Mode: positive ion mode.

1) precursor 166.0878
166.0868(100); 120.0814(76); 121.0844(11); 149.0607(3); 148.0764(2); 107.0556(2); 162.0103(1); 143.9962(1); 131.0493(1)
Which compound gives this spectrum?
Phenylalanine, NC(Cc1ccccc1)C(=O)O; C9H11NO2, [M+H]+. No standard was run. Observed at 54 s.
Annotated peaks: 166.0868 C9H12NO2+ precursor; 149.0607 C9H9O2+ loss of NH3; 120.0814 C8H10N+ phenylalanine immonium
Possible structures for C9H11NO2 [M+H]+ (probability): Phenylalanine, NC(Cc1ccccc1)C(=O)O, p=0.93; not listed, p=0.07

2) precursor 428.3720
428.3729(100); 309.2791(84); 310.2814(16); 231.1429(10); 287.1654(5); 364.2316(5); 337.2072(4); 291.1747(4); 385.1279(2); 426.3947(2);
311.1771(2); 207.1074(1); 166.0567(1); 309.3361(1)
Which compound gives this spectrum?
Ion formula C25H50NO4+; adduct and structure open. Observed at 368 s.
Annotated peaks: 428.3729 C25H50NO4+ precursor; 309.2791 C20H37O2+

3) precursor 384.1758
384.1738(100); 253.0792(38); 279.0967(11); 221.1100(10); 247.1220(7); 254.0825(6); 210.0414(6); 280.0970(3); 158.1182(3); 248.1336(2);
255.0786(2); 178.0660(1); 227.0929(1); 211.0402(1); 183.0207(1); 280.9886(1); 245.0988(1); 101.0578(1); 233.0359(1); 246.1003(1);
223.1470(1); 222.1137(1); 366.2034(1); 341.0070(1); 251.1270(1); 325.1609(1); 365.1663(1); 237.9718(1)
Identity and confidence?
[M+H]+, C21H25N3O2S, OCCOCCN1CCN(C2=Nc3ccccc3Sc3ccccc32)CC1, Quetiapine [level 2]. (Benzothiazepines). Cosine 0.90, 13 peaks. Observed at 212 s.
Annotated peaks: 384.1738 C21H26N3O2S+ precursor; 279.0967 C17H15N2S+; 253.0792 C15H13N2S+; 247.1220 C17H15N2+; 221.1100 C12H17N2S+; 158.1182 C8H16NO2+

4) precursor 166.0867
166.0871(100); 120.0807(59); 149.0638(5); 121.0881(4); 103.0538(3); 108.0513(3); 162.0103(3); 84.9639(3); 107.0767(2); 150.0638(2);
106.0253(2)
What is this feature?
Phenylalanine, NC(Cc1ccccc1)C(=O)O; C9H11NO2, [M+H]+. No standard was run. Class: Carboxylic acids and derivatives. Observed at 49 s.
Annotated peaks: 166.0871 C9H12NO2+ precursor; 120.0807 C8H10N+ phenylalanine immonium; 103.0538 C8H7+ loss of CH5NO2
Possible structures for C9H11NO2 [M+H]+ (probability): Phenylalanine, NC(Cc1ccccc1)C(=O)O, p=0.91; not listed, p=0.09

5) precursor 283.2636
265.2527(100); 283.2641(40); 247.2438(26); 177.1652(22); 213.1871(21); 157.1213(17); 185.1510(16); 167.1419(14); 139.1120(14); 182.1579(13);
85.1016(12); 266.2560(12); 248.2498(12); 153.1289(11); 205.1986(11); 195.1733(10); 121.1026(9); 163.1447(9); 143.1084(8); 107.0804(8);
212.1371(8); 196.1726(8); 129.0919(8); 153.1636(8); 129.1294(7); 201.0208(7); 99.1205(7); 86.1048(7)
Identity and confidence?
Ion formula C18H35O2+; adduct and structure open. Observed at 457 s.
Annotated peaks: 283.2641 C18H35O2+ precursor; 265.2527 C18H33O+ loss of H2O; 195.1733 C13H23O+ loss of C5H12O; 167.1419 C11H19O+; 157.1213 C9H17O2+; 153.1636 C11H21+; 139.1120 C9H15O+; 129.0919 C7H13O2+; 85.1016 C6H13+

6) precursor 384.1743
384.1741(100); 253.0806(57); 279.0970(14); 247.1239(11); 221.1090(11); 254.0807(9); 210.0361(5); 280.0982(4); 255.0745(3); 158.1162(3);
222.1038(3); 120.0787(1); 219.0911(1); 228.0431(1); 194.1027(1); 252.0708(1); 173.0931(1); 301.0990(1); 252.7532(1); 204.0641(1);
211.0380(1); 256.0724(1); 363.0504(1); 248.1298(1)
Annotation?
Neutral formula C21H25N3O2S ([M+H]+); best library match Quetiapine, SMILES OCCOCCN1CCN(C2=Nc3ccccc3Sc3ccccc32)CC1. Regioisomers cannot be ruled out by MS2. Class: Organoheterocyclic compounds > Benzothiazepines. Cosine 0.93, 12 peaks. Observed at 210 s.
Annotated peaks: 384.1741 C21H26N3O2S+ precursor; 253.0806 C15H13N2S+; 247.1239 C17H15N2+; 221.1090 C12H17N2S+; 219.0911 C15H11N2+; 210.0361 C13H8NS+ (*C1=Nc2ccccc2Sc2ccccc21); 158.1162 C8H16NO2+

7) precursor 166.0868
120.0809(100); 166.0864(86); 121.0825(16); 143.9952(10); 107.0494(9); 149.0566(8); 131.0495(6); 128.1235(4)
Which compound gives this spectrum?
Phenylalanine, NC(Cc1ccccc1)C(=O)O; C9H11NO2, [M+H]+. No standard was run. Observed at 48 s.
Annotated peaks: 166.0864 C9H12NO2+ precursor; 131.0495 C9H7O+ loss of H2O + NH3; 120.0809 C8H10N+ phenylalanine immonium; 107.0494 C7H7O+ loss of C2H5NO
Possible structures for C9H11NO2 [M+H]+ (probability): Phenylalanine, NC(Cc1ccccc1)C(=O)O, p=0.91; not listed, p=0.09

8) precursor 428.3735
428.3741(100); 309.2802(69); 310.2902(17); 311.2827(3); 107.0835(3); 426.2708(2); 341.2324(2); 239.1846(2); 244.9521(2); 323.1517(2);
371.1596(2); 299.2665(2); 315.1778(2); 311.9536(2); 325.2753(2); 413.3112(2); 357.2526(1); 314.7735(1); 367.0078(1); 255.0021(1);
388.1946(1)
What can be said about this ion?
Ion formula C25H50NO4+; adduct and structure open. Observed at 368 s.
Annotated peaks: 428.3741 C25H50NO4+ precursor; 309.2802 C20H37O2+

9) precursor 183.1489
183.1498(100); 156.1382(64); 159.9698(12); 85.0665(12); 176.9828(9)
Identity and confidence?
Likely formula C10H18N2O ([M+H]+, ion C10H19N2O+). Observed at 200 s.
Annotated peaks: 183.1498 C10H19N2O+ precursor; 156.1382 C9H18NO+ loss of HCN

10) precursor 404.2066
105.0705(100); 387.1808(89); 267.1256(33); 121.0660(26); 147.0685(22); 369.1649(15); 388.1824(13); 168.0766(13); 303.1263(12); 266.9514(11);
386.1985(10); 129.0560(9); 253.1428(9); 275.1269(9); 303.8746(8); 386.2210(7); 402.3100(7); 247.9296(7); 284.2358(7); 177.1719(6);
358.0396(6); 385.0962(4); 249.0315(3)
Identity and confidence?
Ion formula C22H30NO6+; adduct and structure open. Observed at 288 s.
Annotated peaks: 387.1808 C22H27O6+ loss of NH3; 386.1985 C22H28NO5+ loss of H2O; 303.1263 C20H17NO2+•; 275.1269 C16H19O4+; 267.1256 C17H17NO2+•; 253.1428 C14H21O4+; 105.0705 C8H9+

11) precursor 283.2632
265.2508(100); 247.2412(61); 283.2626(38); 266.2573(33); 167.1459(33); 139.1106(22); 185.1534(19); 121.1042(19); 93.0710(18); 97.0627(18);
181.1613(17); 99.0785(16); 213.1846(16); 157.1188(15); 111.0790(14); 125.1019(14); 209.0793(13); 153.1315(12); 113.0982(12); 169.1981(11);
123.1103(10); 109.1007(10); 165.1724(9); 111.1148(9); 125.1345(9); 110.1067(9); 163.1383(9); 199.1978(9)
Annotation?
Ion formula C18H35O2+; adduct and structure open. Observed at 458 s.
Annotated peaks: 283.2626 C18H35O2+ precursor; 265.2508 C18H33O+ loss of H2O; 247.2412 C18H31+ loss of 2 H2O; 213.1846 C13H25O2+ loss of C5H10; 185.1534 C11H21O2+ loss of C7H14; 139.1106 C9H15O+; 109.1007 C8H13+; 93.0710 C7H9+

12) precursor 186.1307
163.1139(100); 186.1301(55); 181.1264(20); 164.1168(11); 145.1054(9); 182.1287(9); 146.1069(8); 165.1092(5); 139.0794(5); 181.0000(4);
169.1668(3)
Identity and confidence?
No confident match or formula. Observed at 242 s.

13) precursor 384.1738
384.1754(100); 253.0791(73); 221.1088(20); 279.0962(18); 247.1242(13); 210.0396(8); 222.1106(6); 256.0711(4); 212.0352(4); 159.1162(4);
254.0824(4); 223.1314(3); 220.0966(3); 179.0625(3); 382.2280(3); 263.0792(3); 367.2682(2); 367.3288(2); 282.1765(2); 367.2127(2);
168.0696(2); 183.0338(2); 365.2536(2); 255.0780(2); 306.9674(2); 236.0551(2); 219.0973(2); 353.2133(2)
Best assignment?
C21H25N3O2S, [M+H]+: Quetiapine or an isomer (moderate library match). OCCOCCN1CCN(C2=Nc3ccccc3Sc3ccccc32)CC1. (Benzothiazepines). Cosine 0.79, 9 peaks. Observed at 209 s.
Annotated peaks: 384.1754 C21H26N3O2S+ precursor; 279.0962 C17H15N2S+; 253.0791 C15H13N2S+; 159.1162 C12H15+

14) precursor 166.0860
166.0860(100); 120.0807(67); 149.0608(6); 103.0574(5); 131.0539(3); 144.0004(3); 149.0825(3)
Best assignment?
Phenylalanine, NC(Cc1ccccc1)C(=O)O; C9H11NO2, [M+H]+. No standard was run. Class: Carboxylic acids and derivatives. Observed at 48 s.
Annotated peaks: 166.0860 C9H12NO2+ precursor; 120.0807 C8H10N+ phenylalanine immonium
Possible structures for C9H11NO2 [M+H]+ (probability): Phenylalanine, NC(Cc1ccccc1)C(=O)O, p=0.92; not listed, p=0.08

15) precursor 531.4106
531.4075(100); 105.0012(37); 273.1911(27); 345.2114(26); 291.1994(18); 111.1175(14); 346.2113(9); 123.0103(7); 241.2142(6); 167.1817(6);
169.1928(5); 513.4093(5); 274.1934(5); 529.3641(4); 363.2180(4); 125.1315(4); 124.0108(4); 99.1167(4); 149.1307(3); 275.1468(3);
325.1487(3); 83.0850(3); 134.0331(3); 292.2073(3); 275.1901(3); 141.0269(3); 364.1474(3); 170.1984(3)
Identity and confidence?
[M+H]+ of C30H58O5S: CCCCCCCCCCCCOC(=O)CCSCCC(=O)OCCCCCCC(O)CCCCC, or an isomer much like it. Class: Carboxylic acids and derivatives. Observed at 536 s.
Annotated peaks: 531.4075 C30H59O5S+ precursor; 363.2180 C18H35O5S+; 345.2114 C18H33O4S+; 291.1994 C15H31O3S+; 275.1468 C17H23OS+; 241.2142 C15H29O2+; 125.1315 C9H17+; 123.0103 C3H7O3S+; 111.1175 C8H15+; 105.0012 C3H5O2S+; 99.1167 C7H15+; 83.0850 C6H11+
Possible structures for C30H58O5S [M+H]+ (probability): Didodecyl 3,3'-sulphinylbispropionate, CCCCCCCCCCCCOC(=O)CC[S+]([O-])CCC(=O)OCCCCCCCCCCCC, p=0.21; CCCCCCCCCCCCOC(=O)CCSCCC(=O)OCCCCCCC(O)CCCCC, p=0.12; not listed, p=0.67

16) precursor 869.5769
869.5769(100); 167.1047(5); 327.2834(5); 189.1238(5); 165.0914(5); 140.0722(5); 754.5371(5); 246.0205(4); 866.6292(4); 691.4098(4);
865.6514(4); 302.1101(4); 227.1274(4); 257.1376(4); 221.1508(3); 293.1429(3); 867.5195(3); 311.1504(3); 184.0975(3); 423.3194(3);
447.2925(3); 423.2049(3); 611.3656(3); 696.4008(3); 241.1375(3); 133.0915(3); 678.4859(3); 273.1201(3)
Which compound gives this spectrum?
Not annotated. Observed at 390 s.

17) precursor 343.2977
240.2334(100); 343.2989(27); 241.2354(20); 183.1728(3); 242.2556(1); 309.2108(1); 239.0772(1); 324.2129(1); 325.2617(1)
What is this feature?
Ion formula C19H39N2O3+; adduct and structure open. Class: Carboxylic acids and derivatives. Observed at 283 s.
Annotated peaks: 343.2989 C19H39N2O3+ precursor; 240.2334 C15H30NO+

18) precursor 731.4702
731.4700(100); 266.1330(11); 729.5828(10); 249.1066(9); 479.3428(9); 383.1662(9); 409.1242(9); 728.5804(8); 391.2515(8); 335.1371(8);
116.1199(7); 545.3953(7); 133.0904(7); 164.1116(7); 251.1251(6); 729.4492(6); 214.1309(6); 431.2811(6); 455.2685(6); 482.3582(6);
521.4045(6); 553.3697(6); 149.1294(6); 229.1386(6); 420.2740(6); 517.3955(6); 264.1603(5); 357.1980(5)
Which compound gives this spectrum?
Unassigned. Observed at 498 s.

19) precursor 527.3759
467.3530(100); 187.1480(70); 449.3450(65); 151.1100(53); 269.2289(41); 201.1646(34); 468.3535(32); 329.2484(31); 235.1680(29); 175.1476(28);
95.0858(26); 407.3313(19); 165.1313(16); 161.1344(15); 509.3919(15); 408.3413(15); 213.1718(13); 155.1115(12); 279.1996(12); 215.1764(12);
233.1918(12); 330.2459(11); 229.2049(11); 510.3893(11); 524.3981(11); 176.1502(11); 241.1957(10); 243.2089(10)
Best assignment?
Ion formula C33H51O5+; adduct and structure open. Observed at 466 s.
Annotated peaks: 467.3530 C31H47O3+ loss of C2H4O2; 408.3413 C29H44O+•; 407.3313 C29H43O+; 329.2484 C22H33O2+; 243.2089 C18H27+; 241.1957 C18H25+; 235.1680 C15H23O2+; 201.1646 C15H21+; 187.1480 C14H19+; 175.1476 C13H19+; 95.0858 C7H11+
Possible structures for C33H50O5 [M+H]+ (probability): COC(=O)C12CCC3(C)C(=CCC4C5(C)CCC(=O)C(C)(C)C5CCC43C)C1CC(C)(C)C(OC(C)=O)C2, p=0.06; COC(=O)C12CCC(C)=C(C=CC34OC3(C)CCC3C(C)(C)C(OC(C)=O)CCC34C)C1CC(C)(C)CC2, p=0.05; not listed, p=0.89

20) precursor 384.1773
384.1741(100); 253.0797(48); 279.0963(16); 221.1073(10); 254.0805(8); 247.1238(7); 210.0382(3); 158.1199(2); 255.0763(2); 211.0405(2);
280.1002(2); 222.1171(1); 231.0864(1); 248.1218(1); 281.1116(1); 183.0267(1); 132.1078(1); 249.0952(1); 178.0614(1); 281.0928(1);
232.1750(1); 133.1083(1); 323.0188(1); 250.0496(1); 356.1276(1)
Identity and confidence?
Quetiapine, OCCOCCN1CCN(C2=Nc3ccccc3Sc3ccccc32)CC1; C21H25N3O2S, [M+H]+. No standard was run. Class: Benzothiazepines. Observed at 212 s.
Annotated peaks: 384.1741 C21H26N3O2S+ precursor; 279.0963 C17H15N2S+; 253.0797 C15H13N2S+; 247.1238 C17H15N2+; 221.1073 C15H13N2+; 210.0382 C13H8NS+ (*C1=Nc2ccccc2Sc2ccccc21)
Possible structures for C21H25N3O2S [M+H]+ (probability): Quetiapine, OCCOCCN1CCN(C2=Nc3ccccc3Sc3ccccc32)CC1, p=0.92; not listed, p=0.08

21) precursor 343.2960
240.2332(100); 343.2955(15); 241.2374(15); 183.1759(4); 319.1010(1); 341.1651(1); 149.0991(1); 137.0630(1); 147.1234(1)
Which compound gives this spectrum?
Ion formula C19H39N2O3+; adduct and structure open. Class: Carboxylic acids and derivatives. Observed at 284 s.
Annotated peaks: 343.2955 C19H39N2O3+ precursor; 240.2332 C15H30NO+

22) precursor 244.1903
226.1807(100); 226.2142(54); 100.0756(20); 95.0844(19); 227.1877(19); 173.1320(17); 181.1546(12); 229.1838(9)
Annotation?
Likely formula C13H25NO3 ([M+H]+, ion C13H26NO3+). Observed at 253 s.
Annotated peaks: 226.1807 C13H24NO2+ loss of H2O; 173.1320 C13H17+ loss of H9NO3; 100.0756 C5H10NO+; 95.0844 C7H11+
Possible structures for C13H25NO3 [M+H]+ (probability): 13-amino-13-oxotridecanoic acid, NC(=O)CCCCCCCCCCCC(=O)O (in silico), p=0.09; N-Undecanoylglycine, CCCCCCCCCCC(=O)NCC(=O)O, p=0.05; not listed, p=0.86

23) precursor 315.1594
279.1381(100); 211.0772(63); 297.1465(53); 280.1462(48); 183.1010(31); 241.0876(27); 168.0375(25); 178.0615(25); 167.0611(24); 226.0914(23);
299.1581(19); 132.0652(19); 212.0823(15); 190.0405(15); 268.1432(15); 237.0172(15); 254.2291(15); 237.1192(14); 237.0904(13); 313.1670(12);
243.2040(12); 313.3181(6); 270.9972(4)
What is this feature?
Ion formula C19H23O4+; adduct and structure open. Observed at 174 s.
Annotated peaks: 297.1465 C19H21O3+ loss of H2O; 280.1462 C19H20O2+•; 279.1381 C19H19O2+ loss of 2 H2O; 241.0876 C15H13O3+ loss of C4H10O; 237.0904 C16H13O2+ loss of C3H10O2; 183.1010 C10H15O3+; 178.0615 C10H10O3+•

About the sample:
Organism: Homo sapiens
Mass spectrometer: maXis
Preparation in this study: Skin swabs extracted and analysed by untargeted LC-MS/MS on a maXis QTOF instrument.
Clinical group: psoriasis
Material: skin swab
Dataset: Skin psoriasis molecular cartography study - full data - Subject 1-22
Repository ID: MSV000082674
